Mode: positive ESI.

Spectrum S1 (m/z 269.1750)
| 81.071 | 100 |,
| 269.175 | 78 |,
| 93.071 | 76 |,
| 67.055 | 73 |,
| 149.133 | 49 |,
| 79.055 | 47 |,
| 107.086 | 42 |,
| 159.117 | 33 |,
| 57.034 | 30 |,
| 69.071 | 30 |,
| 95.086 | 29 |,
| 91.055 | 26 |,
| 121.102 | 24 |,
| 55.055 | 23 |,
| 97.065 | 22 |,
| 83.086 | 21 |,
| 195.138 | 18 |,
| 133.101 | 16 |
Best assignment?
Ion formula C15H25O4+; adduct and structure open. Confidence 1.00. Collision energy 27.5.
Peaks:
55.055 C4H7+
57.034 C3H5O+
67.055 C5H7+
69.071 C5H9+
79.055 C6H7+
81.071 C6H9+
83.086 C6H11+
91.055 C7H7+
93.071 C7H9+
95.086 C7H11+
97.065 C6H9O+
107.086 C8H11+
121.102 C9H13+
133.101 C10H13+
149.133 C11H17+
159.117 C12H15+
195.138 C12H19O2+ (loss of C3H6O2)
269.175 C15H25O4+ precursor

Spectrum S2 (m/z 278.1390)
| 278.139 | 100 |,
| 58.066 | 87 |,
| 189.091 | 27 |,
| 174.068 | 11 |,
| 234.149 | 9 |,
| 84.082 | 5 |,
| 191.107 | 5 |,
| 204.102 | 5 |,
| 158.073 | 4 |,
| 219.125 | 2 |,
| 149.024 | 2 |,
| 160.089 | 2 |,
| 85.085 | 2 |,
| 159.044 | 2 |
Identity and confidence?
Ion formula C15H20NO4+; adduct and structure open. Confidence 0.94. Collision energy 27.5.
Peaks:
58.066 C3H8N+
84.082 C5H10N+
174.068 C11H10O2+•
189.091 C12H13O2+ (loss of C3H7NO2)
191.107 C12H15O2+ (loss of C3H5NO2)
204.102 C12H14NO2+ (loss of C3H6O2)
234.149 C14H20NO2+ (loss of CO2)
278.139 C15H20NO4+ precursor

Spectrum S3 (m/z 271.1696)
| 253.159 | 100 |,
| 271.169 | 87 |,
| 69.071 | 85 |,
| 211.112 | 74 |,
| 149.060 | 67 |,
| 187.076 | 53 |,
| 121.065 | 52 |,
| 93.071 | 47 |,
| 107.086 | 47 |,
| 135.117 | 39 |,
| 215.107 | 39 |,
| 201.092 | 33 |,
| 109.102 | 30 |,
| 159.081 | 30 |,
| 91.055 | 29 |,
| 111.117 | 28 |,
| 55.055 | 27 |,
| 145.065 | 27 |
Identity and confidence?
Ion formula C18H23O2+; adduct and structure open. Confidence 1.00. Collision energy 27.5.
Peaks:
55.055 C4H7+
69.071 C5H9+
91.055 C7H7+
93.071 C7H9+
107.086 C8H11+
109.102 C8H13+
111.117 C8H15+
121.065 C8H9O+
135.117 C10H15+
145.065 C10H9O+
149.060 C9H9O2+
159.081 C11H11O+
187.076 C12H11O2+ (loss of C6H12)
201.092 C13H13O2+ (loss of C5H10)
211.112 C15H15O+ (loss of C3H8O)
215.107 C14H15O2+ (loss of C4H8)
253.159 C18H21O+ (loss of H2O)
271.169 C18H23O2+ precursor

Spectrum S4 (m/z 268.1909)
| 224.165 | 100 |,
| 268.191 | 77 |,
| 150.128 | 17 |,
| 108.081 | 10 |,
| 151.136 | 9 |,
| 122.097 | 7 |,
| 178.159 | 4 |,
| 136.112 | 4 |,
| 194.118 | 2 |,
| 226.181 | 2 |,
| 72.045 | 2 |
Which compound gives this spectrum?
Ion formula C15H26NO3+; adduct and structure open. Confidence 0.96. Collision energy 27.5.
Peaks:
108.081 C7H10N+
122.097 C8H12N+
150.128 C10H16N+
178.159 C12H20N+ (loss of C3H6O3)
224.165 C13H22NO2+ (loss of C2H4O)
268.191 C15H26NO3+ precursor

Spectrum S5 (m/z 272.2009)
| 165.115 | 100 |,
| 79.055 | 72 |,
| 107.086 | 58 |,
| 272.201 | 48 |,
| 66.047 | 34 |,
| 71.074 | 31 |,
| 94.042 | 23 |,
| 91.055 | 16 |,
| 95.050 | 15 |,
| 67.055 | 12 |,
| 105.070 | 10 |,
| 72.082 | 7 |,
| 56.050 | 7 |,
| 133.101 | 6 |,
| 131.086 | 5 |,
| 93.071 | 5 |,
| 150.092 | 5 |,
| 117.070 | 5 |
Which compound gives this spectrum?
Ion formula C18H26NO+; adduct and structure open. Confidence 0.99. Collision energy 27.5.
Ranked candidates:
Dehydro-gamma-sanshool, C=C(C)CNC(=O)C=CC=CCCC=CC=CC=CC as [M+H]+: 0.25
Hydroxy-gamma-sanshool, CC=CC=CC=CCCC=CC=CC(=O)NCC(C)(C)O as [M+H-H2O]+: 0.09
other: 0.66
Peaks:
56.050 C3H6N+
67.055 C5H7+
72.082 C4H10N+
79.055 C6H7+
91.055 C7H7+
93.071 C7H9+
94.042 C6H6O+•
95.050 C6H7O+
105.070 C8H9+
107.086 C8H11+
117.070 C9H9+
131.086 C10H11+
133.101 C10H13+
150.092 C9H12NO+
165.115 C10H15NO+•
272.201 C18H26NO+ precursor

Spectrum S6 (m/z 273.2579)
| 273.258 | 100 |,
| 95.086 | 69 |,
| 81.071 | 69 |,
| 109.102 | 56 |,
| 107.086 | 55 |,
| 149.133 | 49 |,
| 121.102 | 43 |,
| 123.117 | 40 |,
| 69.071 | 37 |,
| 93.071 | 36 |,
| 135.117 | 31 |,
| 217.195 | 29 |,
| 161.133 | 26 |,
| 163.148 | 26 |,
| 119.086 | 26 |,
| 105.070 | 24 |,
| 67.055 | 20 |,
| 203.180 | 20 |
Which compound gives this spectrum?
Ion formula C20H33+; adduct and structure open. Confidence 1.00. Collision energy 27.5.
Peaks:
67.055 C5H7+
69.071 C5H9+
81.071 C6H9+
93.071 C7H9+
95.086 C7H11+
105.070 C8H9+
107.086 C8H11+
109.102 C8H13+
119.086 C9H11+
121.102 C9H13+
123.117 C9H15+
135.117 C10H15+
149.133 C11H17+
161.133 C12H17+
163.148 C12H19+
203.180 C15H23+ (loss of C5H10)
217.195 C16H25+ (loss of C4H8)
273.258 C20H33+ precursor

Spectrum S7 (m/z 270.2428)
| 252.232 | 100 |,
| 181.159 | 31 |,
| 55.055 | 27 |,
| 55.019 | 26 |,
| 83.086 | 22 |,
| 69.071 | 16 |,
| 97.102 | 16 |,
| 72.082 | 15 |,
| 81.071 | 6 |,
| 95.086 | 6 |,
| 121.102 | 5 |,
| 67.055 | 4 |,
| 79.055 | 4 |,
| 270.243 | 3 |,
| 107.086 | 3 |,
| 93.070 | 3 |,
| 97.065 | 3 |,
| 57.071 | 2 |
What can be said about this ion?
Ion formula C16H32NO2+; adduct and structure open. Likely class: Fatty Acyls. Confidence 1.00. Collision energy 27.5.
Peaks:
55.019 C3H3O+
55.055 C4H7+
67.055 C5H7+
69.071 C5H9+
72.082 C4H10N+
81.071 C6H9+
83.086 C6H11+
95.086 C7H11+
97.102 C7H13+
121.102 C9H13+
181.159 C12H21O+ (loss of C4H11NO)
252.232 C16H30NO+ (loss of H2O)
270.243 C16H32NO2+ precursor

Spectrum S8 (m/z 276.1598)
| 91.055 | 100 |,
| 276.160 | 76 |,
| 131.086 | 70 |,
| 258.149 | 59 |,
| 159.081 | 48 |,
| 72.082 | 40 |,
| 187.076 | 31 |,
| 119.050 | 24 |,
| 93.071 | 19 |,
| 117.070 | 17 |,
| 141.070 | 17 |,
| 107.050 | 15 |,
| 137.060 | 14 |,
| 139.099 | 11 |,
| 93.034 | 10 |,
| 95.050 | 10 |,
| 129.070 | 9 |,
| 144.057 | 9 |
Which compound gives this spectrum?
C16H22NO3+; most likely C16H21NO3 as [M+H]+. No structure assigned. Confidence 0.72. Collision energy 27.5.
Peaks:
72.082 C4H10N+
91.055 C7H7+
93.034 C6H5O+
93.071 C7H9+
95.050 C6H7O+
107.050 C7H7O+
117.070 C9H9+
119.050 C8H7O+
129.070 C10H9+
131.086 C10H11+
137.060 C8H9O2+
141.070 C11H9+
159.081 C11H11O+
187.076 C12H11O2+ (loss of C4H11NO)
258.149 C16H20NO2+ (loss of H2O)
276.160 C16H22NO3+ precursor

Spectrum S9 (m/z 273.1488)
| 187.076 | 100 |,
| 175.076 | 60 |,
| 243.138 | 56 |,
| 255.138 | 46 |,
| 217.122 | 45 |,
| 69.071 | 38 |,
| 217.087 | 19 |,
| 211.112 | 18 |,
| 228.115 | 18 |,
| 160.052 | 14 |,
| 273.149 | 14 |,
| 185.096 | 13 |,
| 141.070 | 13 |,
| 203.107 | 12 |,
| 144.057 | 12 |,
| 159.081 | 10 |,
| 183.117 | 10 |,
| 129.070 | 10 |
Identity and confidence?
Ion formula C17H21O3+; adduct and structure open. Confidence 0.99. Collision energy 27.5.
Peaks:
69.071 C5H9+
129.070 C10H9+
141.070 C11H9+
144.057 C10H8O+•
159.081 C11H11O+
160.052 C10H8O2+•
175.076 C11H11O2+ (loss of C6H10O)
183.117 C14H15+ (loss of C3H6O3)
185.096 C13H13O+ (loss of C4H8O2)
187.076 C12H11O2+ (loss of C5H10O)
203.107 C13H15O2+ (loss of C4H6O)
211.112 C15H15O+ (loss of C2H6O2)
217.087 C13H13O3+ (loss of C4H8)
217.122 C14H17O2+ (loss of C3H4O)
228.115 C15H16O2+•
243.138 C16H19O2+ (loss of CH2O)
255.138 C17H19O2+ (loss of H2O)
273.149 C17H21O3+ precursor

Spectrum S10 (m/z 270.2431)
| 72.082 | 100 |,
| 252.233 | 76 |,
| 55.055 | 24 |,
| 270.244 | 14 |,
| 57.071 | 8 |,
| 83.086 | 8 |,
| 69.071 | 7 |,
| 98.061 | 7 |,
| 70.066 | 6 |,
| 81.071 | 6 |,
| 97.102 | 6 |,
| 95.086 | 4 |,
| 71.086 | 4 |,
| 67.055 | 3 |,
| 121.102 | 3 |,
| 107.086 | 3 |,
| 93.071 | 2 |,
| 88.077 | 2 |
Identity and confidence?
Ion formula C16H32NO2+; adduct and structure open. Confidence 1.00. Collision energy 27.5.
Peaks:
55.055 C4H7+
57.071 C4H9+
69.071 C5H9+
70.066 C4H8N+
72.082 C4H10N+
81.071 C6H9+
83.086 C6H11+
95.086 C7H11+
97.102 C7H13+
98.061 C5H8NO+
252.233 C16H30NO+ (loss of H2O)
270.244 C16H32NO2+ precursor

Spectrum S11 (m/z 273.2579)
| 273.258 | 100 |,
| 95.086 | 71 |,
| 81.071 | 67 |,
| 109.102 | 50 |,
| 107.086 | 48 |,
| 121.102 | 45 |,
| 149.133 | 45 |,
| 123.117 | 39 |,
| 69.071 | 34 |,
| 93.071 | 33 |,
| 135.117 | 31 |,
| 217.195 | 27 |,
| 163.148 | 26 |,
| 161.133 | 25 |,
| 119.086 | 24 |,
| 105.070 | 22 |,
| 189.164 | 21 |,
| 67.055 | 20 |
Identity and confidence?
Ion formula C20H33+; adduct and structure open. Confidence 1.00. Collision energy 27.5.
Peaks:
67.055 C5H7+
69.071 C5H9+
81.071 C6H9+
93.071 C7H9+
95.086 C7H11+
105.070 C8H9+
107.086 C8H11+
109.102 C8H13+
119.086 C9H11+
121.102 C9H13+
123.117 C9H15+
135.117 C10H15+
149.133 C11H17+
161.133 C12H17+
163.148 C12H19+
189.164 C14H21+ (loss of C6H12)
217.195 C16H25+ (loss of C4H8)
273.258 C20H33+ precursor

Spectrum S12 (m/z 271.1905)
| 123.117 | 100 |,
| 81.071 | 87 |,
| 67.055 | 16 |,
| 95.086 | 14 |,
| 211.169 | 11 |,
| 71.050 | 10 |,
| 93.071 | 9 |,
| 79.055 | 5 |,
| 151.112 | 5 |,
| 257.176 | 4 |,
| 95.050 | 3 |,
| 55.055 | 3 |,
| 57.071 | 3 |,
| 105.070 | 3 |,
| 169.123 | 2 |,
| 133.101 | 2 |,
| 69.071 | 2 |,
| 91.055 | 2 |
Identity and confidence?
C15H27O4+; most likely C15H26O4 as [M+H]+. No structure assigned. Confidence 0.94. Collision energy 27.5.
Peaks:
67.055 C5H7+
71.050 C4H7O+
79.055 C6H7+
81.071 C6H9+
93.071 C7H9+
95.086 C7H11+
123.117 C9H15+
151.112 C10H15O+
211.169 C13H23O2+ (loss of C2H4O2)

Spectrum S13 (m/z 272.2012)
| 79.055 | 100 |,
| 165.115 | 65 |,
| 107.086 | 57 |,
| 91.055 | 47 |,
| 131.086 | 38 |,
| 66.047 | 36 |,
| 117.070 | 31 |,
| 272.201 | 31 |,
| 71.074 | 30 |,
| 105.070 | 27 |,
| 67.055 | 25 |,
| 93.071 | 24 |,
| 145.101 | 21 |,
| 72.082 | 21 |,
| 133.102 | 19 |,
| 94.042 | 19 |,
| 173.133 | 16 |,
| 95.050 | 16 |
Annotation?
Ion formula C18H26NO+; adduct and structure open. Confidence 0.99. Collision energy 27.5.
Ranked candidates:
Dehydro-gamma-sanshool, C=C(C)CNC(=O)C=CC=CCCC=CC=CC=CC as [M+H]+: 0.25
Hydroxy-gamma-sanshool, CC=CC=CC=CCCC=CC=CC(=O)NCC(C)(C)O as [M+H-H2O]+: 0.09
other: 0.66
Peaks:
67.055 C5H7+
72.082 C4H10N+
79.055 C6H7+
91.055 C7H7+
93.071 C7H9+
94.042 C6H6O+•
95.050 C6H7O+
105.070 C8H9+
107.086 C8H11+
117.070 C9H9+
131.086 C10H11+
133.102 C10H13+
145.101 C11H13+
165.115 C10H15NO+•
173.133 C13H17+ (loss of C5H9NO)
272.201 C18H26NO+ precursor

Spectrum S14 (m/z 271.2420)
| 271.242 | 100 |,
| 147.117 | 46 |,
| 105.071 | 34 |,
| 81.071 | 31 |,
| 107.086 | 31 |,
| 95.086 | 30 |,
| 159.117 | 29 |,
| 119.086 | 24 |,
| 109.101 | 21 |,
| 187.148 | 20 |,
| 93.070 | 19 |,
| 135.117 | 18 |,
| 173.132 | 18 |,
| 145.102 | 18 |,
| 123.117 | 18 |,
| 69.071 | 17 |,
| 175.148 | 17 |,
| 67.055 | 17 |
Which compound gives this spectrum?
Ion formula C20H31+; adduct and structure open. Confidence 1.00. Collision energy 27.5.
Peaks:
67.055 C5H7+
69.071 C5H9+
81.071 C6H9+
93.070 C7H9+
95.086 C7H11+
105.071 C8H9+
107.086 C8H11+
109.101 C8H13+
119.086 C9H11+
123.117 C9H15+
135.117 C10H15+
145.102 C11H13+
147.117 C11H15+
159.117 C12H15+
173.132 C13H17+ (loss of C7H14)
175.148 C13H19+ (loss of C7H12)
187.148 C14H19+ (loss of C6H12)
271.242 C20H31+ precursor

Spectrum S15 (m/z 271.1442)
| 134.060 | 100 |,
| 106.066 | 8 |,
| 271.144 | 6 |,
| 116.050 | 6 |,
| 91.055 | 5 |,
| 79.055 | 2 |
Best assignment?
C16H19N2O2+; most likely C16H18N2O2 as [M+H]+. No structure assigned. Likely class: Benzene and substituted derivatives. Confidence 0.93. Collision energy 27.5.
Peaks:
91.055 C7H7+
106.066 C7H8N+
116.050 C8H6N+
134.060 C8H8NO+
271.144 C16H19N2O2+ precursor

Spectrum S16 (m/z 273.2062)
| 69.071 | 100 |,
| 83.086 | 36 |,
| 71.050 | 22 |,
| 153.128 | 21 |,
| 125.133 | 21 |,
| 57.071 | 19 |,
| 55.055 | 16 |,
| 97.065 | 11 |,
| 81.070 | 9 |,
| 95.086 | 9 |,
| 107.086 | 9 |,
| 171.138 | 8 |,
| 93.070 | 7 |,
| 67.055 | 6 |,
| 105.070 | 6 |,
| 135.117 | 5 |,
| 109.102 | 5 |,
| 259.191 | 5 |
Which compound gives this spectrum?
C15H29O4+; most likely C15H28O4 as [M+H]+. No structure assigned. Confidence 0.92. Collision energy 27.5.
Peaks:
55.055 C4H7+
57.071 C4H9+
67.055 C5H7+
69.071 C5H9+
71.050 C4H7O+
81.070 C6H9+
83.086 C6H11+
93.070 C7H9+
95.086 C7H11+
97.065 C6H9O+
105.070 C8H9+
107.086 C8H11+
109.102 C8H13+
125.133 C9H17+
135.117 C10H15+
153.128 C10H17O+
171.138 C10H19O2+
259.191 C14H27O4+ (loss of CH2)

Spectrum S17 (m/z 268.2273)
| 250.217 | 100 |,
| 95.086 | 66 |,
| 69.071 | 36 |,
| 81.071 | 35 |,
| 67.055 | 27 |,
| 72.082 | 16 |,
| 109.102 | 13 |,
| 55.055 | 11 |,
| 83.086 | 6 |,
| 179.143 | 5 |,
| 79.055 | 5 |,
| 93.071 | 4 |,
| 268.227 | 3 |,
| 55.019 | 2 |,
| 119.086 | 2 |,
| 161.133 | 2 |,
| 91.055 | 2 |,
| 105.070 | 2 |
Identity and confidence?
Ion formula C16H30NO2+; adduct and structure open. Confidence 1.00. Collision energy 27.5.
Peaks:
55.055 C4H7+
67.055 C5H7+
69.071 C5H9+
72.082 C4H10N+
79.055 C6H7+
81.071 C6H9+
83.086 C6H11+
95.086 C7H11+
109.102 C8H13+
179.143 C12H19O+ (loss of C4H11NO)
250.217 C16H28NO+ (loss of H2O)
268.227 C16H30NO2+ precursor

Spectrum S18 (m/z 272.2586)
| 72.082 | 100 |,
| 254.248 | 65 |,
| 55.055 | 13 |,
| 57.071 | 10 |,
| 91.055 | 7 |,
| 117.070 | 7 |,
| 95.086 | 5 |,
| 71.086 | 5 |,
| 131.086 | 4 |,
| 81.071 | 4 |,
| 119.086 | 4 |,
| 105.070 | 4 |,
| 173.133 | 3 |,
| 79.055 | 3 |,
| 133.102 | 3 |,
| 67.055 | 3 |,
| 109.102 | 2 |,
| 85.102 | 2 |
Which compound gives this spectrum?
C16H34NO2+; most likely C16H33NO2 as [M+H]+. No structure assigned. Likely class: Fatty Acyls. Confidence 0.96. Collision energy 27.5.
Ranked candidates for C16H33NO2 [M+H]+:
CCCCCCCCCCCC(=O)NCC(C)(C)O: 0.44
N-(4-hydroxybutyl)dodecanamide, CCCCCCCCCCCC(=O)NCCCCO: 0.03
other: 0.53
Peaks:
55.055 C4H7+
57.071 C4H9+
71.086 C5H11+
72.082 C4H10N+
81.071 C6H9+
91.055 C7H7+
95.086 C7H11+
254.248 C16H32NO+ (loss of H2O)

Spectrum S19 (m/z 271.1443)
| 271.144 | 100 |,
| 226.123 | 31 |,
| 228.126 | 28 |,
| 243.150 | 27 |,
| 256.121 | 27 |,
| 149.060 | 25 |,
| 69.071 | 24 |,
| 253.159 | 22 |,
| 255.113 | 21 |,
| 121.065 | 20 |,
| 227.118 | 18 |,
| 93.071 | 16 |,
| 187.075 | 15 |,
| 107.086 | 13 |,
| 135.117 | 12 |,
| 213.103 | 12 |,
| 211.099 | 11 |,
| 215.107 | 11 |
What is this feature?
Best ion formula, uncertain: C16H19N2O2+. Confidence 0.59. Collision energy 27.5.
Peaks:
69.071 C5H9+
93.071 C7H9+
107.086 C8H11+
121.065 C8H9O+
135.117 C10H15+
149.060 C9H9O2+
187.075 C12H11O2+ (loss of C4H8N2)
211.099 C14H13NO+•
213.103 C13H13N2O+ (loss of C3H6O)
215.107 C14H15O2+ (loss of C2H4N2)
226.123 C15H16NO+ (loss of CH3NO)
227.118 C14H15N2O+ (loss of C2H4O)
228.126 C14H16N2O+•
243.150 C15H19N2O+ (loss of CO)
255.113 C15H15N2O2+ (loss of CH4)
256.121 C15H16N2O2+•
271.144 C16H19N2O2+ precursor

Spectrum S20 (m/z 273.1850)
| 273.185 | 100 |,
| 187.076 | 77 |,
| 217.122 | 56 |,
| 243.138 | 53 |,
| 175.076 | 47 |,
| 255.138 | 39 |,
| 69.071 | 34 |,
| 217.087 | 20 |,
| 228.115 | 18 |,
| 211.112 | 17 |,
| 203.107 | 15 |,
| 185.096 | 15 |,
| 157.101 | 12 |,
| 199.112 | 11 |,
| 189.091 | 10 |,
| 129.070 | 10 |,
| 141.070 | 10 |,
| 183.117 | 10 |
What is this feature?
Ion formula C18H25O2+; adduct and structure open. Confidence 1.00. Collision energy 27.5.
Peaks:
69.071 C5H9+
129.070 C10H9+
141.070 C11H9+
157.101 C12H13+
175.076 C11H11O2+ (loss of C7H14)
183.117 C14H15+ (loss of C4H10O2)
185.096 C13H13O+ (loss of C5H12O)
187.076 C12H11O2+ (loss of C6H14)
189.091 C12H13O2+ (loss of C6H12)
199.112 C14H15O+ (loss of C4H10O)
203.107 C13H15O2+ (loss of C5H10)
211.112 C15H15O+ (loss of C3H10O)
217.122 C14H17O2+ (loss of C4H8)
243.138 C16H19O2+ (loss of C2H6)
273.185 C18H25O2+ precursor

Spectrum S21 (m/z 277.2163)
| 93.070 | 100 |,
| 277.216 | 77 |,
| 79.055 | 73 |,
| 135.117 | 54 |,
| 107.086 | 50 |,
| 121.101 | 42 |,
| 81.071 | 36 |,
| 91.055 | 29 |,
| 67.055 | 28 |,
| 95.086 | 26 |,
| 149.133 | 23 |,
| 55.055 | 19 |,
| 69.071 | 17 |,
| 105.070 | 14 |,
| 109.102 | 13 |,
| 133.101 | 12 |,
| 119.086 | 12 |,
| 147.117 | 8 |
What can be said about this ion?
C18H30O3, seen as [M+H-H2O]+: FA 18:3;O. Collision energy 27.5.
Peaks:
55.055 C4H7+
67.055 C5H7+
69.071 C5H9+
79.055 C6H7+
81.071 C6H9+
91.055 C7H7+
93.070 C7H9+
95.086 C7H11+
105.070 C8H9+
107.086 C8H11+
109.102 C8H13+
119.086 C9H11+
121.101 C9H13+
133.101 C10H13+
135.117 C10H15+
147.117 C11H15+
149.133 C11H17+
277.216 C18H29O2+ precursor

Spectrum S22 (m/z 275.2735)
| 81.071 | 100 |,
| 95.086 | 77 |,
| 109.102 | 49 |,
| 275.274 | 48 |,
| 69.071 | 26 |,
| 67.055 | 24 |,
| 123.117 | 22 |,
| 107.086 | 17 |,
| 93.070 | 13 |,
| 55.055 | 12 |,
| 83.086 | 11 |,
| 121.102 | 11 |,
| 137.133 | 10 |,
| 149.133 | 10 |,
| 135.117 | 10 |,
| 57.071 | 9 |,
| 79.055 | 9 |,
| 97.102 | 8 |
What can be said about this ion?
Ion formula C20H35+; adduct and structure open. Confidence 1.00. Collision energy 27.5.
Ranked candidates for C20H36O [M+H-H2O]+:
icosa-9,11,14-trien-8-ol, CCCCCC=CCC=CC=CC(O)CCCCCCC: 0.06
6R,7S-Epoxy-3Z,9Z-eicosadiene, CCC=CCC1OC1CC=CCCCCCCCCCC: 0.04
other: 0.90
Peaks:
55.055 C4H7+
57.071 C4H9+
67.055 C5H7+
69.071 C5H9+
79.055 C6H7+
81.071 C6H9+
83.086 C6H11+
93.070 C7H9+
95.086 C7H11+
97.102 C7H13+
107.086 C8H11+
109.102 C8H13+
121.102 C9H13+
123.117 C9H15+
135.117 C10H15+
137.133 C10H17+
149.133 C11H17+
275.274 C20H35+ precursor

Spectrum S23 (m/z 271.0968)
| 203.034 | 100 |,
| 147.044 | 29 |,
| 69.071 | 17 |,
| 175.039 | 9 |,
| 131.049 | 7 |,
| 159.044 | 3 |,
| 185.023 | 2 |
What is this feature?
Imperatorin, C16H14O4, [M+H]+, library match (level 2). SMILES c1(OCC=C(C)C)c2occc2cc2ccc(=O)oc12 The isomer isoimperatorin (CC(C)=CCOc1c2ccoc2cc2oc(=O)ccc12) fits about as well. Collision energy 27.5.
Peaks:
69.071 C5H9+
131.049 C9H7O+
147.044 C9H7O2+
159.044 C10H7O2+
175.039 C10H7O3+ (loss of C6H8O)
203.034 C11H7O4+ (loss of C5H8)

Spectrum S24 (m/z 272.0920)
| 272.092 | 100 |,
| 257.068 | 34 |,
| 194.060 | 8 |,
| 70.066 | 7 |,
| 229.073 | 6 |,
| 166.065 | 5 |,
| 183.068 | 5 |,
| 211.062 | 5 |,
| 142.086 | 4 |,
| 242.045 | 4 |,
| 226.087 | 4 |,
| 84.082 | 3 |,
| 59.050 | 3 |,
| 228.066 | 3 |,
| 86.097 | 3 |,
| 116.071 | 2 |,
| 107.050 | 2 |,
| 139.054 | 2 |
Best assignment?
C15H14NO4+; most likely C15H13NO4 as [M+H]+. No structure assigned. Confidence 0.99. Collision energy 27.5.
Peaks:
59.050 C3H7O+
70.066 C4H8N+
107.050 C7H7O+
139.054 C11H7+
166.065 C12H8N+
183.068 C12H9NO+•
194.060 C13H8NO+ (loss of C2H6O3)
226.087 C14H12NO2+ (loss of CH2O2)
228.066 C13H10NO3+ (loss of C2H4O)
229.073 C13H11NO3+•
242.045 C13H8NO4+ (loss of C2H6)
257.068 C14H11NO4+•
272.092 C15H14NO4+ precursor

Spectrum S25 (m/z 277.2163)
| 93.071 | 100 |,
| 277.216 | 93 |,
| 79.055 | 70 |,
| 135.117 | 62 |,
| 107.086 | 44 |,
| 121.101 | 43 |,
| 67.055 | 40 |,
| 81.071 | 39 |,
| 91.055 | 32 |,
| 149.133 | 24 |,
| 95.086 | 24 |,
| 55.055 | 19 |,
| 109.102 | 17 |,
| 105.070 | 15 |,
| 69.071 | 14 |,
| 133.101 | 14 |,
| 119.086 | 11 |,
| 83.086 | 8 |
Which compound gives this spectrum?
C18H30O3, seen as [M+H-H2O]+: FA 18:3;O. The places of the oxygens and of any double bond are not determined. Collision energy 27.5.
Peaks:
55.055 C4H7+
67.055 C5H7+
69.071 C5H9+
79.055 C6H7+
81.071 C6H9+
83.086 C6H11+
91.055 C7H7+
93.071 C7H9+
95.086 C7H11+
105.070 C8H9+
107.086 C8H11+
109.102 C8H13+
119.086 C9H11+
121.101 C9H13+
133.101 C10H13+
135.117 C10H15+
149.133 C11H17+
277.216 C18H29O2+ precursor

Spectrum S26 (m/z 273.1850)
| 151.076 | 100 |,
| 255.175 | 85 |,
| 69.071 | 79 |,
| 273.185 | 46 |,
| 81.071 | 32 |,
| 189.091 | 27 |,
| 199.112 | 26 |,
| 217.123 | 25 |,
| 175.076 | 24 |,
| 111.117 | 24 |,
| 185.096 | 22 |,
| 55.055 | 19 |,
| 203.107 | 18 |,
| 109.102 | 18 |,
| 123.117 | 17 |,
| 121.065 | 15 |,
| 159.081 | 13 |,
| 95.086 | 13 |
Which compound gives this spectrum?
Ion formula C18H25O2+; adduct and structure open. Confidence 0.98. Collision energy 27.5.
Peaks:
55.055 C4H7+
69.071 C5H9+
81.071 C6H9+
95.086 C7H11+
109.102 C8H13+
111.117 C8H15+
121.065 C8H9O+
123.117 C9H15+
151.076 C9H11O2+
159.081 C11H11O+
175.076 C11H11O2+ (loss of C7H14)
185.096 C13H13O+ (loss of C5H12O)
189.091 C12H13O2+ (loss of C6H12)
199.112 C14H15O+ (loss of C4H10O)
203.107 C13H15O2+ (loss of C5H10)
217.123 C14H17O2+ (loss of C4H8)
255.175 C18H23O+ (loss of H2O)
273.185 C18H25O2+ precursor

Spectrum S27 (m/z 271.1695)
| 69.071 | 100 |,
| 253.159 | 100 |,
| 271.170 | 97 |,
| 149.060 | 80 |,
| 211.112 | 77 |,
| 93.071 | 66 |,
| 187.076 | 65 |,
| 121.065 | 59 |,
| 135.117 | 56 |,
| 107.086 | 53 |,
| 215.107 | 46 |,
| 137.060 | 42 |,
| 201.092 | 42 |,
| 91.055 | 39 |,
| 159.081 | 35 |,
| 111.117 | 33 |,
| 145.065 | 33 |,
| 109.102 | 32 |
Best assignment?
Ion formula C18H23O2+; adduct and structure open. Confidence 1.00. Collision energy 27.5.
Peaks:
69.071 C5H9+
91.055 C7H7+
93.071 C7H9+
107.086 C8H11+
109.102 C8H13+
111.117 C8H15+
121.065 C8H9O+
135.117 C10H15+
137.060 C8H9O2+
145.065 C10H9O+
149.060 C9H9O2+
159.081 C11H11O+
187.076 C12H11O2+ (loss of C6H12)
201.092 C13H13O2+ (loss of C5H10)
211.112 C15H15O+ (loss of C3H8O)
215.107 C14H15O2+ (loss of C4H8)
253.159 C18H21O+ (loss of H2O)
271.170 C18H23O2+ precursor

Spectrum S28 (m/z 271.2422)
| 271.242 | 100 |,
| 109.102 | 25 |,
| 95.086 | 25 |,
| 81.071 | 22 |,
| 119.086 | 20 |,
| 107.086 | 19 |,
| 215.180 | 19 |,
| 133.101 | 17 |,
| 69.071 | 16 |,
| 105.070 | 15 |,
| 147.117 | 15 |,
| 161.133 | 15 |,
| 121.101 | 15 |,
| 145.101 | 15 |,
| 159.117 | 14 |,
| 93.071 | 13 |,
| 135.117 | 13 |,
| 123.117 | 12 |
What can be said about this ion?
Ion formula C20H31+; adduct and structure open. Confidence 1.00. Collision energy 27.5.
Peaks:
69.071 C5H9+
81.071 C6H9+
93.071 C7H9+
95.086 C7H11+
105.070 C8H9+
107.086 C8H11+
109.102 C8H13+
119.086 C9H11+
121.101 C9H13+
123.117 C9H15+
133.101 C10H13+
135.117 C10H15+
145.101 C11H13+
147.117 C11H15+
159.117 C12H15+
161.133 C12H17+
215.180 C16H23+ (loss of C4H8)
271.242 C20H31+ precursor

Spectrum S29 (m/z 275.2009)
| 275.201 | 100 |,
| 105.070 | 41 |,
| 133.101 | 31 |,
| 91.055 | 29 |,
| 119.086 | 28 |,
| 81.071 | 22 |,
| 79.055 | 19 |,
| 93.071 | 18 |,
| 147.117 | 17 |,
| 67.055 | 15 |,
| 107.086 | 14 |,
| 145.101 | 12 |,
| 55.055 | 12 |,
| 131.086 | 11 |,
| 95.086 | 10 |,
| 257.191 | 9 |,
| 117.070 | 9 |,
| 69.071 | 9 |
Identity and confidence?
Ion formula C18H27O2+; adduct and structure open. Confidence 1.00. Collision energy 27.5.
Peaks:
55.055 C4H7+
67.055 C5H7+
69.071 C5H9+
79.055 C6H7+
81.071 C6H9+
91.055 C7H7+
93.071 C7H9+
95.086 C7H11+
105.070 C8H9+
107.086 C8H11+
117.070 C9H9+
119.086 C9H11+
131.086 C10H11+
133.101 C10H13+
145.101 C11H13+
147.117 C11H15+
257.191 C18H25O+ (loss of H2O)
275.201 C18H27O2+ precursor

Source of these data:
Study organism: Zanthoxylum armatum
Mass spectrometer: Q Exactive
Title: Reference metabolome of Zanthoxylum armatum, several tissues, redundant spectra removed
